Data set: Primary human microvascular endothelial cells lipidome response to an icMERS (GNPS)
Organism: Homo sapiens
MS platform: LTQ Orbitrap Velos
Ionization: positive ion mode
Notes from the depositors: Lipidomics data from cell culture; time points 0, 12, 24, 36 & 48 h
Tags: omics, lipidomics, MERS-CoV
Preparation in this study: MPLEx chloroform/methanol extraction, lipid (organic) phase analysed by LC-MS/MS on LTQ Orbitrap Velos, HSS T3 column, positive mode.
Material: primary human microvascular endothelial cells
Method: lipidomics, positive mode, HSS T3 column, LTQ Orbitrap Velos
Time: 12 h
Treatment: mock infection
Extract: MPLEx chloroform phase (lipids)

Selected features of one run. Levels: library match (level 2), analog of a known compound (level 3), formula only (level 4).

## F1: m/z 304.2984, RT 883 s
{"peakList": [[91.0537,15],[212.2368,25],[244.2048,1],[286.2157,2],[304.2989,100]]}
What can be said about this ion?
Ion formula C21H38N+; adduct and structure open. Likely class: Benzene and substituted derivatives.
Peak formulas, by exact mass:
  304.2989: C21H38N+ (precursor)
  212.2368: C14H30N+ (C7H8 lost)
  91.0537: C7H7+

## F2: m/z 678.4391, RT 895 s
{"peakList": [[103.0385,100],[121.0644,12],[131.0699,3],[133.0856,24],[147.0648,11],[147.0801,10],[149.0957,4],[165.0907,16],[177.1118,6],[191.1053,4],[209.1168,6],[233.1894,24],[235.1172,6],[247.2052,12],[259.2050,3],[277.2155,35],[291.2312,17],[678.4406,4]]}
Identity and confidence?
Ion C34H64NO12+, likely [M+NH4]+ of C34H60O12; structure open.
Possible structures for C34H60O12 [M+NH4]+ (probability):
  CC(C)(C)CC(C)(C)c1ccc(OCCOCCOCCOCCOCCOCCOCCOCCOCCOCC(=O)O)cc1 (in silico) (14%)
  CCCCCCCCc1ccc(OCCOCCOCCOCCOCCOCCOCCOCCOCCOCC(=O)O)cc1 (14%)
  none of these (72%)
Peak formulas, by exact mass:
  678.4406: C34H64NO12+ (precursor)
  291.2312: C19H31O2+
  277.2155: C18H29O2+
  247.2052: C17H27O+
  235.1172: C10H19O6+
  233.1894: C16H25O+
  209.1168: C12H17O3+
  177.1118: C8H17O4+
  165.0907: C10H13O2+
  147.0801: C10H11O+
  147.0648: C6H11O4+
  133.0856: C6H13O3+
  121.0644: C8H9O+
  103.0385: C4H7O3+

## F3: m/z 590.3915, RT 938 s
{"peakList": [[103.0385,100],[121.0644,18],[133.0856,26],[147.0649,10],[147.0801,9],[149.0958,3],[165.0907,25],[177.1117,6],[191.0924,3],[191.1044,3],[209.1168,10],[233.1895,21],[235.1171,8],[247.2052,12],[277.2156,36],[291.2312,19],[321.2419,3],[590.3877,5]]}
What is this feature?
Ion C30H56NO10+, likely [M+NH4]+ of C30H52O10; structure open. Likely class: Benzene and substituted derivatives.
Possible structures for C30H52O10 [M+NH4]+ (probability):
  CC(C)(C)CC(C)(C)c1ccc(OCCOCCOCCOCCOCCOCCOCCOCC(=O)O)cc1 (in silico) (20%)
  CCCCCCCCc1ccc(OCCOCCOCCOCCOCCOCCOCCOCC(=O)O)cc1 (8%)
  none of these (72%)
Peak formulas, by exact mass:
  590.3877: C30H56NO10+ (precursor)
  291.2312: C19H31O2+
  277.2156: C18H29O2+
  247.2052: C17H27O+
  235.1171: C10H19O6+
  233.1895: C16H25O+
  209.1168: C12H17O3+
  177.1117: C8H17O4+
  165.0907: C10H13O2+
  147.0801: C10H11O+
  147.0649: C6H11O4+
  133.0856: C6H13O3+
  121.0644: C8H9O+
  103.0385: C4H7O3+

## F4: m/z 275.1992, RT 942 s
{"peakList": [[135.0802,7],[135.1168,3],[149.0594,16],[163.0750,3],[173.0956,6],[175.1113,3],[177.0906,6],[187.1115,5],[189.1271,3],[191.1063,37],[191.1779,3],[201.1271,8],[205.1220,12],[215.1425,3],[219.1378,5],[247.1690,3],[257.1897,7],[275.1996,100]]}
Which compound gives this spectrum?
Ion formula C18H27O2+; adduct and structure open.
Peak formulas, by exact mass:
  275.1996: C18H27O2+ (precursor)
  257.1897: C18H25O+ (H2O lost)
  247.1690: C16H23O2+ (C2H4 lost)
  219.1378: C14H19O2+ (C4H8 lost)
  215.1425: C15H19O+ (C3H8O lost)
  205.1220: C13H17O2+ (C5H10 lost)
  201.1271: C14H17O+ (C4H10O lost)
  191.1779: C14H23+ (C4H4O2 lost)
  191.1063: C12H15O2+ (C6H12 lost)
  189.1271: C13H17O+ (C5H10O lost)
  187.1115: C13H15O+ (C5H12O lost)
  177.0906: C11H13O2+ (C7H14 lost)
  175.1113: C12H15O+
  173.0956: C12H13O+
  163.0750: C10H11O2+
  149.0594: C9H9O2+
  135.1168: C10H15+
  135.0802: C9H11O+

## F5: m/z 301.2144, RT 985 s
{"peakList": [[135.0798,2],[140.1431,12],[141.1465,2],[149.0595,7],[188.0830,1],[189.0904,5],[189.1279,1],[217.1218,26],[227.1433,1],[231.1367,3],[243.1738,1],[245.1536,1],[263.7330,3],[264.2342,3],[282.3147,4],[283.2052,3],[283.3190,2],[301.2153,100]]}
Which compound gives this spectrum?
Ion C20H29O2+, likely [M+H]+ of C20H28O2; structure open.
Peak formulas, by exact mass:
  301.2153: C20H29O2+ (precursor)
  283.2052: C20H27O+ (H2O lost)
  245.1536: C16H21O2+ (C4H8 lost)
  243.1738: C17H23O+ (C3H6O lost)
  231.1367: C15H19O2+ (C5H10 lost)
  217.1218: C14H17O2+ (C6H12 lost)
  189.0904: C12H13O2+
  149.0595: C9H9O2+
  135.0798: C9H11O+

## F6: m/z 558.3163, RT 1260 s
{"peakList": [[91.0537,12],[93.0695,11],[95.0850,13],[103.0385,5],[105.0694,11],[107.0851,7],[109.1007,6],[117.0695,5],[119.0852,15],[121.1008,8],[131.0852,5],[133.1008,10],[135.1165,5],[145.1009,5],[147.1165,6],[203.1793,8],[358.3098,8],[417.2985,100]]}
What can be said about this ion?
Ion formula C28H49NO8P+; adduct and structure open. Likely class: Glycerophospholipids.
Peak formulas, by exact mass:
  417.2985: C26H41O4+
  358.3098: C24H40NO+
  203.1793: C15H23+
  147.1165: C11H15+
  145.1009: C11H13+
  135.1165: C10H15+
  133.1008: C10H13+
  131.0852: C10H11+
  121.1008: C9H13+
  119.0852: C9H11+
  117.0695: C9H9+
  109.1007: C8H13+
  107.0851: C8H11+
  105.0694: C8H9+
  103.0385: C4H7O3+
  95.0850: C7H11+
  93.0695: C7H9+
  91.0537: C7H7+

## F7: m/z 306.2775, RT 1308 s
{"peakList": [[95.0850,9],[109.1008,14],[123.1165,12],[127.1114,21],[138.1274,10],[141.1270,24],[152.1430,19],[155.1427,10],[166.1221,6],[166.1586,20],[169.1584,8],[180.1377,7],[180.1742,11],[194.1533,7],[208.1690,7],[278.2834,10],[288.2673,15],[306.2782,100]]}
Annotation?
Ion formula C20H36NO+; adduct and structure open.
Peak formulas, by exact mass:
  306.2782: C20H36NO+ (precursor)
  288.2673: C20H34N+ (H2O lost)
  278.2834: C19H36N+ (CO lost)
  208.1690: C13H22NO+ (C7H14 lost)
  194.1533: C12H20NO+
  180.1742: C12H22N+
  180.1377: C11H18NO+
  169.1584: C11H21O+
  166.1586: C11H20N+
  166.1221: C10H16NO+
  155.1427: C10H19O+
  152.1430: C10H18N+
  141.1270: C9H17O+
  138.1274: C9H16N+
  127.1114: C8H15O+
  123.1165: C9H15+
  109.1008: C8H13+
  95.0850: C7H11+

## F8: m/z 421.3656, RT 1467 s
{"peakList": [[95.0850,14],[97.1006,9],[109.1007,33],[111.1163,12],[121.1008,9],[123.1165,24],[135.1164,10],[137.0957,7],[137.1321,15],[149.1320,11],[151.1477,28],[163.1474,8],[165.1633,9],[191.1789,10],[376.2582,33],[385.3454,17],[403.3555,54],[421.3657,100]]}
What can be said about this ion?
Ion formula C27H49O3+; adduct and structure open.
Peak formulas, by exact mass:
  421.3657: C27H49O3+ (precursor)
  403.3555: C27H47O2+ (H2O lost)
  385.3454: C27H45O+ (2 H2O lost)
  191.1789: C14H23+
  165.1633: C12H21+
  163.1474: C12H19+
  151.1477: C11H19+
  149.1320: C11H17+
  137.1321: C10H17+
  137.0957: C9H13O+
  135.1164: C10H15+
  123.1165: C9H15+
  121.1008: C9H13+
  111.1163: C8H15+
  109.1007: C8H13+
  97.1006: C7H13+
  95.0850: C7H11+

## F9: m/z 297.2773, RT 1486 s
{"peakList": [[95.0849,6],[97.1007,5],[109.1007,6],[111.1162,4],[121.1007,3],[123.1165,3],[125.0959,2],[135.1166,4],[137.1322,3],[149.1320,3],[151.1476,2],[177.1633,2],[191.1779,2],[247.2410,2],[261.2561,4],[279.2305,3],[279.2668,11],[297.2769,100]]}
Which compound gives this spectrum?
Ion C19H37O2+, likely [M+H]+ of C19H36O2; structure open.
Peak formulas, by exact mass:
  297.2769: C19H37O2+ (precursor)
  279.2668: C19H35O+ (H2O lost)
  261.2561: C19H33+ (2 H2O lost)
  247.2410: C18H31+ (CH6O2 lost)
  151.1476: C11H19+
  149.1320: C11H17+
  137.1322: C10H17+
  135.1166: C10H15+
  125.0959: C8H13O+
  123.1165: C9H15+
  121.1007: C9H13+
  111.1162: C8H15+
  109.1007: C8H13+
  97.1007: C7H13+
  95.0849: C7H11+

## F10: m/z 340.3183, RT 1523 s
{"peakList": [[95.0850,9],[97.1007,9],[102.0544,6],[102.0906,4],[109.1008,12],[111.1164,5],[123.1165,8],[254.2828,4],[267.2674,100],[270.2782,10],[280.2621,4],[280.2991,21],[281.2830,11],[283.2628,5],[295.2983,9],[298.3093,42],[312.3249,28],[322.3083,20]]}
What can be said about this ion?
Ion C21H42NO2+, likely [M+H]+ of C21H41NO2; structure open.
Peak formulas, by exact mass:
  322.3083: C21H40NO+ (H2O lost)
  312.3249: C20H42NO+ (CO lost)
  298.3093: C19H40NO+ (C2H2O lost)
  295.2983: C20H39O+ (CH3NO lost)
  283.2628: C18H35O2+ (C3H7N lost)
  281.2830: C19H37O+ (C2H5NO lost)
  280.2991: C19H38N+ (C2H4O2 lost)
  280.2621: C18H34NO+ (C3H8O lost)
  270.2782: C17H36NO+ (C4H6O lost)
  267.2674: C18H35O+ (C3H7NO lost)
  254.2828: C17H36N+ (C4H6O2 lost)
  123.1165: C9H15+
  111.1164: C8H15+
  109.1008: C8H13+
  102.0544: C4H8NO2+
  97.1007: C7H13+
  95.0850: C7H11+

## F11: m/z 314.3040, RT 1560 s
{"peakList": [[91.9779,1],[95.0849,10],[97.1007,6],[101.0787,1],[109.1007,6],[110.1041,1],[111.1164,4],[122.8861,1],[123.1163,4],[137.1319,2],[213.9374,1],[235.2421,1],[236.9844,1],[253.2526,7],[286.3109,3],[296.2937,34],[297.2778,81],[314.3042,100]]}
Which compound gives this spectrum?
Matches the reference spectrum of Heptadecanoyl Ethanolamide. Formula C19H39NO2, ion [M+H]+, structure CCCCCCCCCCCCCCCCC(=O)NCCO. Chain isomers are possible. Belongs to Organonitrogen compounds.
Peak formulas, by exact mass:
  314.3042: C19H40NO2+ (precursor)
  297.2778: C19H37O2+ (NH3 lost)
  296.2937: C19H38NO+ (H2O lost)
  253.2526: C17H33O+ (C2H7NO lost)
  123.1163: C9H15+
  111.1164: C8H15+
  109.1007: C8H13+
  97.1007: C7H13+
  95.0849: C7H11+

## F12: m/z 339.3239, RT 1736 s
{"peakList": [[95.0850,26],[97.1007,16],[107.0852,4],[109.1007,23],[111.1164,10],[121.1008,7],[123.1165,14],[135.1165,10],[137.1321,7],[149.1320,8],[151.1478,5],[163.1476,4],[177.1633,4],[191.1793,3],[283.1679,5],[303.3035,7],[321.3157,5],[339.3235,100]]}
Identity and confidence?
Ion C22H43O2+, likely [M+H]+ of C22H42O2; structure open.
Peak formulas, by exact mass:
  339.3235: C22H43O2+ (precursor)
  321.3157: C22H41O+ (H2O lost)
  303.3035: C22H39+ (2 H2O lost)
  177.1633: C13H21+
  163.1476: C12H19+
  151.1478: C11H19+
  149.1320: C11H17+
  137.1321: C10H17+
  135.1165: C10H15+
  123.1165: C9H15+
  121.1008: C9H13+
  111.1164: C8H15+
  109.1007: C8H13+
  107.0852: C8H11+
  97.1007: C7H13+
  95.0850: C7H11+

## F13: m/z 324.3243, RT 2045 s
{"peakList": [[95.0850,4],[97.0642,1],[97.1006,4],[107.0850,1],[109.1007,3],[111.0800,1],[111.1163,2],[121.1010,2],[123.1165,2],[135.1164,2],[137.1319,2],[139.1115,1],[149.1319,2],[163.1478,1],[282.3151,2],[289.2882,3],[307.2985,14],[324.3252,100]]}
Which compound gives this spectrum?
Ion formula C21H42NO+; adduct and structure open. Likely class: Fatty Acyls.
Peak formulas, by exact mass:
  324.3252: C21H42NO+ (precursor)
  307.2985: C21H39O+ (NH3 lost)
  289.2882: C21H37+ (H2O + NH3 lost)
  282.3151: C19H40N+ (C2H2O lost)
  163.1478: C12H19+
  149.1319: C11H17+
  139.1115: C9H15O+
  137.1319: C10H17+
  135.1164: C10H15+
  123.1165: C9H15+
  121.1010: C9H13+
  111.1163: C8H15+
  111.0800: C7H11O+
  109.1007: C8H13+
  107.0850: C8H11+
  97.1006: C7H13+
  97.0642: C6H9O+
  95.0850: C7H11+

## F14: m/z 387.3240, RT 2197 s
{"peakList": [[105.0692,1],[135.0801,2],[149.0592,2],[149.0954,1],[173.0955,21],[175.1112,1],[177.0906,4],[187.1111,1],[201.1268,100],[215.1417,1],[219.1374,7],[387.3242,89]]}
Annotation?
Tentative composition C26H43O2+.
Peak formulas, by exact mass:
  387.3242: C26H43O2+ (precursor)
  219.1374: C14H19O2+
  201.1268: C14H17O+
  173.0955: C12H13O+

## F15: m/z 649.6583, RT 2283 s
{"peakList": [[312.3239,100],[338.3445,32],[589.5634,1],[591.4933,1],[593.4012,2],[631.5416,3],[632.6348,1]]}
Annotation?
Ion formula C42H85N2O2+; adduct and structure open. Likely class: Fatty Acyls.
Peak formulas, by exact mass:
  312.3239: C20H42NO+

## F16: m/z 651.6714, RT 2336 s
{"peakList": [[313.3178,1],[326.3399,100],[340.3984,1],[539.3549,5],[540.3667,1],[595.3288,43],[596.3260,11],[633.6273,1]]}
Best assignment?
Ion formula C42H87N2O2+; adduct and structure open.
Peak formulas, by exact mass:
  326.3399: C21H44NO+

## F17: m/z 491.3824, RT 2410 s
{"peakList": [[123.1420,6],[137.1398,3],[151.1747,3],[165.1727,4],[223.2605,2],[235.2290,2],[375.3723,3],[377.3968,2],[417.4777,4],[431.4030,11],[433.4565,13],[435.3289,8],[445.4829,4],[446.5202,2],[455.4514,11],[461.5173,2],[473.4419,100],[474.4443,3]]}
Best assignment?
Unassigned.

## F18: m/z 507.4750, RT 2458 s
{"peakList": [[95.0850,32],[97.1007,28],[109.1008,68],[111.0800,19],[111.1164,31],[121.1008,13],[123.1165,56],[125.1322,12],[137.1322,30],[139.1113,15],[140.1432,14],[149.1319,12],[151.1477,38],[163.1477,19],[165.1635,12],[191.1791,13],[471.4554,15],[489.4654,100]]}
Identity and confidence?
Ion formula C33H63O3+; adduct and structure open.
Peak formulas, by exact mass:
  489.4654: C33H61O2+ (H2O lost)
  471.4554: C33H59O+ (2 H2O lost)
  191.1791: C14H23+
  165.1635: C12H21+
  163.1477: C12H19+
  151.1477: C11H19+
  149.1319: C11H17+
  139.1113: C9H15O+
  137.1322: C10H17+
  125.1322: C9H17+
  123.1165: C9H15+
  121.1008: C9H13+
  111.1164: C8H15+
  111.0800: C7H11O+
  109.1008: C8H13+
  97.1007: C7H13+
  95.0850: C7H11+

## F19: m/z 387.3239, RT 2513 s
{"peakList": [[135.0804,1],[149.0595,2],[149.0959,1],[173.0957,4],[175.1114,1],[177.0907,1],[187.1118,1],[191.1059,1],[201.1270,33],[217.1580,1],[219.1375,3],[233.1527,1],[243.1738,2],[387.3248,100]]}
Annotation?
Tentative composition C26H43O2+.
Peak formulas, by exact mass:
  387.3248: C26H43O2+ (precursor)
  243.1738: C17H23O+
  219.1375: C14H19O2+
  201.1270: C14H17O+
  177.0907: C11H13O2+
  173.0957: C12H13O+
  149.0595: C9H9O2+

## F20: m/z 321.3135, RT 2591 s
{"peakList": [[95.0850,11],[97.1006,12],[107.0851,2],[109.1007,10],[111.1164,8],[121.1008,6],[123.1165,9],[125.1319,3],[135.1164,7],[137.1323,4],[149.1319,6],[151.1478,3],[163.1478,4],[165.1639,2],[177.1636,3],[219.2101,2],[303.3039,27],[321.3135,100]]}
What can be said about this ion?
Ion formula C22H41O+; adduct and structure open. Likely class: Fatty Acyls.
Peak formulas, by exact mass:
  321.3135: C22H41O+ (precursor)
  303.3039: C22H39+ (H2O lost)
  219.2101: C16H27+
  177.1636: C13H21+
  165.1639: C12H21+
  163.1478: C12H19+
  151.1478: C11H19+
  149.1319: C11H17+
  137.1323: C10H17+
  135.1164: C10H15+
  125.1319: C9H17+
  123.1165: C9H15+
  121.1008: C9H13+
  111.1164: C8H15+
  109.1007: C8H13+
  107.0851: C8H11+
  97.1006: C7H13+
  95.0850: C7H11+
